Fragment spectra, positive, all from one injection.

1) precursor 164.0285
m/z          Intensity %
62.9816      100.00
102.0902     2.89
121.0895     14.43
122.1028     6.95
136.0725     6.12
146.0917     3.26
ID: Unassigned.

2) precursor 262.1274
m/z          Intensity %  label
60.0797      12.73        C3H10N+
68.0492      2.04
72.0807      7.46         C4H10N+ (C7H10O6 lost)
84.0784      9.28
85.0287      100.00       C4H5O2+ (C7H15NO4 lost)
91.0531      6.56         C7H7+ (C4H13NO6 lost)
101.0217     7.09         C4H5O3+ (C7H15NO3 lost)
103.0383     3.76
125.9425     3.06
136.0762     25.76        C8H10NO+ (C3H10O5 lost)
144.0979     2.08
154.0875     2.80
198.9992     8.90
203.0518     7.23
216.0340     7.39
216.1233     2.39
ID: [M+H]+ of CAR 4:1;O2, C11H19NO6 (rule-based lipid annotation). The places of the oxygens and of any double bond are not determined.

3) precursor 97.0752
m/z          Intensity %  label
42.0342      100.00       C2H4N+ (C3H5N lost)
43.0173      4.64
55.0537      27.05        C4H7+ (CH2N2 lost)
56.0501      91.99        C3H6N+ (C2H3N lost)
56.0730      3.93
69.0513      11.46
70.0656      28.59        C4H8N+ (HCN lost)
80.0552      11.61
81.0446      9.95         C4H5N2+ (CH4 lost)
97.0751      64.01        C5H9N2+ precursor
ID: The ion is C5H9N2+. Estimated probability 1.00.

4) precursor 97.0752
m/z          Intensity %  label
42.0349      38.99        C2H4N+ (C3H5N lost)
43.0178      28.88
43.0424      2.07
55.0405      9.74
56.0494      100.00       C3H6N+ (C2H3N lost)
57.0563      20.36
70.0643      11.88        C4H8N+ (HCN lost)
82.0469      12.42
97.0767      99.12        C5H9N2+ precursor
ID: The ion is C5H9N2+. Estimated probability 0.98.

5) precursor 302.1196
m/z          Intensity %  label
45.0447      36.73
57.0699      37.25        C4H9+
70.0646      39.11        C4H8N+
88.0742      13.11        C4H10NO+
102.0904     39.47        C5H12NO+
143.0322     46.03
151.0808     3.46
165.8756     16.86
168.0582     8.94
182.0793     100.00
202.0572     32.14
204.0942     13.42
211.9662     7.00
218.0775     28.04
222.1098     70.57        C10H17NNaO3+ (CH4O4 lost)
222.1656     3.43
223.1499     41.27
240.1167     50.96
258.1320     66.74        C10H21NNaO5+ (CO2 lost)
260.1315     27.38
260.1887     2.52
266.0999     24.17
284.1120     13.89        C11H19NNaO6+ (H2O lost)
284.2912     64.72
ID: Likely formula C11H21NO7 ([M+Na]+, ion C11H21NNaO7+). Class: Carboxylic acids and derivatives. This ion alone may not settle the call. Estimated probability 0.92.

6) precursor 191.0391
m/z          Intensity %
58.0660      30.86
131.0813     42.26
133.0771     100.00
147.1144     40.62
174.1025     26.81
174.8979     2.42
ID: No confident match or formula.

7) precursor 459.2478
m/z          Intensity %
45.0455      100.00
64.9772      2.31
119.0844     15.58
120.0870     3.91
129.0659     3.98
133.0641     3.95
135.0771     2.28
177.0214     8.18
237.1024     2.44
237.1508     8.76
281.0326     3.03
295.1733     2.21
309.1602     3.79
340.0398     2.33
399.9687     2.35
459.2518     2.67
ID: Unassigned.

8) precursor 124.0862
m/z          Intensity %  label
42.0345      89.06        C2H4N+ (C4H6N2 lost)
56.0495      17.24        C3H6N+ (C3H4N2 lost)
80.0503      2.47         C5H6N+ (CH4N2 lost)
81.0565      3.32
83.0605      86.96        C4H7N2+ (C2H3N lost)
95.0587      2.82         C5H7N2+ (CH3N lost)
96.0540      2.56         C4H6N3+ (C2H4 lost)
96.0664      3.85
97.0083      2.77
97.0727      1.79
106.0653     6.22
107.0589     14.17        C6H7N2+ (NH3 lost)
124.0861     100.00       C6H10N3+ precursor
ID: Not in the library, but it fragments like 2,3,5-Trimethylpyrazine (Cc1cnc(C)c(C)n1) offset by +0.9952 = +N -CH. So [M+H]+ of C6H9N3. Treat the relationship as a lead only.

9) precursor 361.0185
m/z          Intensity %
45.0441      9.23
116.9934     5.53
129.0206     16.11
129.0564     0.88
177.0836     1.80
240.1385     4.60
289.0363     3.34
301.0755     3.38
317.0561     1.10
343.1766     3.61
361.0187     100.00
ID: No confident match or formula.

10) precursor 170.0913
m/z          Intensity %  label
42.0336      6.55
53.0366      3.30
68.0492      5.12         C4H6N+ (C3H6N2O2 lost)
81.0704      10.57        C6H9+ (CH3N3O2 lost)
82.0521      3.28
83.0588      10.79        C4H7N2+ (C3H5NO2 lost)
96.0652      6.92
96.9355      3.84
97.0755      6.12         C5H9N2+ (C2H3NO2 lost)
109.0763     18.33        C6H9N2+ (CH3NO2 lost)
110.0961     4.89
124.0863     100.00       C6H10N3+ (CH2O2 lost)
125.1050     7.57
135.1149     6.14
ID: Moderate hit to 1-Methyl-L-histidine, O=C(O)C(N)Cc1cn(C)cn1; C7H11N3O2 as [M+H]+. The formula is firmer than the structure. Alternative with the same formula: 3-methylhistidine (Cn1cncc1CC(N)C(=O)O).

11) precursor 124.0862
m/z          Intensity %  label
42.0343      46.31        C2H4N+ (C4H6N2 lost)
44.0505      2.12
54.0332      4.48         C3H4N+ (C3H6N2 lost)
56.0501      28.98        C3H6N+ (C3H4N2 lost)
68.0479      6.12
69.0456      6.62
69.0569      4.71
80.0495      6.57         C5H6N+ (CH4N2 lost)
81.0449      7.48         C4H5N2+ (C2H5N lost)
81.0673      2.24
82.0523      5.94
83.0606      100.00       C4H7N2+ (C2H3N lost)
95.0602      5.43         C5H7N2+ (CH3N lost)
96.0689      20.59
97.0749      2.29
107.0619     4.65         C6H7N2+ (NH3 lost)
109.0598     7.64
124.0866     73.73        C6H10N3+ precursor
ID: Level 3: related to the [M+H]+ ion of 2,3,5-Trimethylpyrazine, Cc1cnc(C)c(C)n1, with +N -CH (+0.9952 Da). Ion C6H10N3+, neutral C6H9N3. Treat the relationship as a lead only.

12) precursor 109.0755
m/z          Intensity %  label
41.0389      45.24        C3H5+ (C3H4N2 lost)
42.0335      23.41        C2H4N+ (C4H5N lost)
43.0554      7.05         C3H7+ (C3H2N2 lost)
53.0368      3.90
54.0417      12.37
55.0534      7.09         C4H7+ (C2H2N2 lost)
65.0374      13.59        C5H5+ (CH4N2 lost)
67.0420      65.43
67.0533      32.32        C5H7+ (CH2N2 lost)
68.0497      99.17        C4H6N+ (C2H3N lost)
69.0425      3.03
79.0536      13.96
81.0435      18.53        C4H5N2+ (C2H4 lost)
81.0563      10.01
82.0523      8.55
82.0654      57.52        C5H8N+ (HCN lost)
92.0469      12.41
94.0515      15.37
109.0758     100.00       C6H9N2+ precursor
ID: The ion is C6H9N2+. Estimated probability 1.00.

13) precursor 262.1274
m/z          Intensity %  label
57.0336      12.61        C3H5O+
60.0810      32.81        C3H10N+
72.0798      3.33
85.0288      100.00       C4H5O2+ (C7H15NO4 lost)
101.0220     21.42        C4H5O3+ (C7H15NO3 lost)
119.0351     3.00
119.0441     2.91
136.0769     25.81        C8H10NO+ (C3H10O5 lost)
143.0562     4.53
144.0997     7.10
152.1015     10.46
165.0455     2.35
166.1020     9.65
174.0329     4.21
203.0425     6.82
214.2142     6.01
216.0249     3.45
244.1192     9.81         C11H18NO5+ (H2O lost)
244.1866     17.54
244.2266     5.26
245.0528     9.69
262.1284     37.77        C11H20NO6+ precursor
ID: Fragments are those of a acylcarnitine. Mass fits CAR 4:1;O2, C11H19NO6, as [M+H]+.

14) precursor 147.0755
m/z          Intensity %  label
41.0386      14.51        C3H5+ (C2H6N2O3 lost)
56.0497      22.00        C3H6N+ (C2H5NO3 lost)
84.0444      100.00       C4H6NO+ (CH5NO2 lost)
84.0782      2.88
102.0558     5.82         C4H8NO2+ (CH3NO lost)
130.0486     6.43         C5H8NO3+ (NH3 lost)
ID: Best structure, with high confidence: Glutamine, NC(=O)CCC(N)C(=O)O (C5H10N2O3, [M+H]+). Class: Carboxylic acids and derivatives. Estimated probability 0.94.
Ranked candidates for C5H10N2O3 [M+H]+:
- Glutamine, NC(=O)CCC(N)C(=O)O: 94%
- other: 6%

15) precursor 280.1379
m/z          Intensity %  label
53.0385      3.33
61.0261      3.89
69.0335      8.61
71.0501      2.85
72.0807      40.94        C4H10N+
84.0807      23.46        C5H10N+ (C6H12O7 lost)
85.0288      5.27         C4H5O2+ (C7H17NO5 lost)
87.0312      3.38
99.0447      4.31
102.0930     7.69
107.0836     3.01
118.0859     22.83        C5H12NO2+ (C6H10O5 lost)
127.0384     8.30
130.0863     27.88        C6H12NO2+ (C5H10O5 lost)
143.0586     5.24
154.0836     5.53
160.0956     6.67
161.0662     8.13
180.0995     4.20
188.0728     2.88
188.1233     3.95
196.0949     6.63         C10H14NO3+ (CH8O4 lost)
198.1126     13.61        C10H16NO3+ (CH6O4 lost)
216.1225     100.00       C10H18NO4+ (CH2O2 + H2O lost)
217.1199     3.73
234.1274     4.25
244.1172     68.31        C11H18NO5+ (2 H2O lost)
262.1262     26.76        C11H20NO6+ (H2O lost)
ID: Level 3: related to the [M+H]+ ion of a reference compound, CC(C)(C)C(N)C(=O)OCC(=O)C(O)C(O)C(O)CO, with -CH2 (-14.0157 Da). So [M+H]+ of C11H21NO7. Treat the relationship as a lead only.

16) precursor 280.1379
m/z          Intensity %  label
57.0232      6.96
57.0341      7.38
61.0271      7.48
69.0340      19.03
72.0817      58.79        C4H10N+
81.0327      13.16
84.0802      8.07         C5H10N+ (C6H12O7 lost)
87.0304      14.00
97.0286      9.84         C5H5O2+ (C6H17NO5 lost)
102.0634     9.16
102.0913     21.03        C5H12NO+ (C6H10O6 lost)
114.0899     8.20         C6H12NO+ (C5H10O6 lost)
118.0858     16.08        C5H12NO2+ (C6H10O5 lost)
130.0853     18.76        C6H12NO2+ (C5H10O5 lost)
143.0578     16.96
150.0869     9.23
156.1017     7.79         C8H14NO2+ (C3H8O5 lost)
160.0965     11.63
161.0652     16.66
174.1091     10.95
196.0948     37.08        C10H14NO3+ (CH8O4 lost)
198.1106     17.58        C10H16NO3+ (CH6O4 lost)
214.1039     11.02
216.1229     100.00       C10H18NO4+ (CH2O2 + H2O lost)
217.1259     10.21
226.1075     12.38
244.1185     51.42        C11H18NO5+ (2 H2O lost)
262.1281     47.97        C11H20NO6+ (H2O lost)
ID: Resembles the [M+H]+ spectrum of a known compound (CC(C)(C)C(N)C(=O)OCC(=O)C(O)C(O)C(O)CO, m/z 294.1547); the precursor differs by -CH2. Ion C11H22NO7+, neutral C11H21NO7. The scaffold is a hypothesis.

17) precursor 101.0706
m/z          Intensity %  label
41.0393      95.02        C3H5+ (CH4N2O lost)
43.0173      3.35
44.9919      20.34
56.0504      100.00       C3H6N+ (CH3NO lost)
57.0319      2.20
84.0437      41.72        C4H6NO+ (NH3 lost)
101.0700     7.56         C4H9N2O+ precursor
ID: The ion is C4H9N2O+. Estimated probability 1.00.

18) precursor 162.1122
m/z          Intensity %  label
42.0345      22.01
43.0187      39.65        C2H3O+ (C5H13NO2 lost)
45.0337      4.55
45.0576      19.06
60.0814      100.00       C3H10N+ (C4H6O3 lost)
61.0285      33.76        C2H5O2+ (C5H11NO lost)
85.0293      37.77        C4H5O2+ (C3H11NO lost)
91.0535      31.32
91.0892      2.25
100.0383     18.10
102.0925     35.94        C5H12NO+ (C2H4O2 lost)
102.1247     2.03
103.0389     87.94        C4H7O3+ (C3H9N lost)
116.1050     11.96
121.0528     30.57
144.1171     9.34
162.1144     54.15
ID: C7H15NO3, [M+H]+: Carnitine or an isomer (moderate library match). C[N+](C)(C)CC(O)CC(=O)[O-].

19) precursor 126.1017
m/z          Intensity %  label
41.0380      8.44         C3H5+ (C3H7N3 lost)
42.0336      7.29         C2H4N+ (C4H8N2 lost)
56.0494      12.72        C3H6N+ (C3H6N2 lost)
67.0414      15.39
68.0497      31.42        C4H6N+ (C2H6N2 lost)
71.0592      13.17        C3H7N2+ (C3H5N lost)
82.0642      3.80
84.0623      14.07
85.0652      5.83
97.0723      6.30
98.0771      21.35
109.0757     100.00       C6H9N2+ (NH3 lost)
ID: Likely formula C6H11N3 ([M+H]+, ion C6H12N3+). Class: Organonitrogen compounds. Estimated probability 0.95.

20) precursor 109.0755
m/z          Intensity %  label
41.0393      75.10        C3H5+ (C3H4N2 lost)
42.0347      50.83        C2H4N+ (C4H5N lost)
55.0416      27.12
55.0527      18.02        C4H7+ (C2H2N2 lost)
65.0389      22.22        C5H5+ (CH4N2 lost)
67.0423      100.00
68.0489      42.07        C4H6N+ (C2H3N lost)
69.0445      15.71
77.0404      9.06
80.0488      10.66        C5H6N+ (CH3N lost)
81.0444      3.96
81.0575      6.13
82.0524      10.11
82.0646      37.57        C5H8N+ (HCN lost)
82.0889      3.56
92.0508      9.92         C6H6N+ (NH3 lost)
93.0559      5.08
94.0521      17.11
107.0583     6.22
109.0751     58.35        C6H9N2+ precursor
ID: The ion is C6H9N2+. Estimated probability 1.00.

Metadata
Organism: Homo sapiens
Mass spectrometer: 6545 Q-TOF LC/MS
Data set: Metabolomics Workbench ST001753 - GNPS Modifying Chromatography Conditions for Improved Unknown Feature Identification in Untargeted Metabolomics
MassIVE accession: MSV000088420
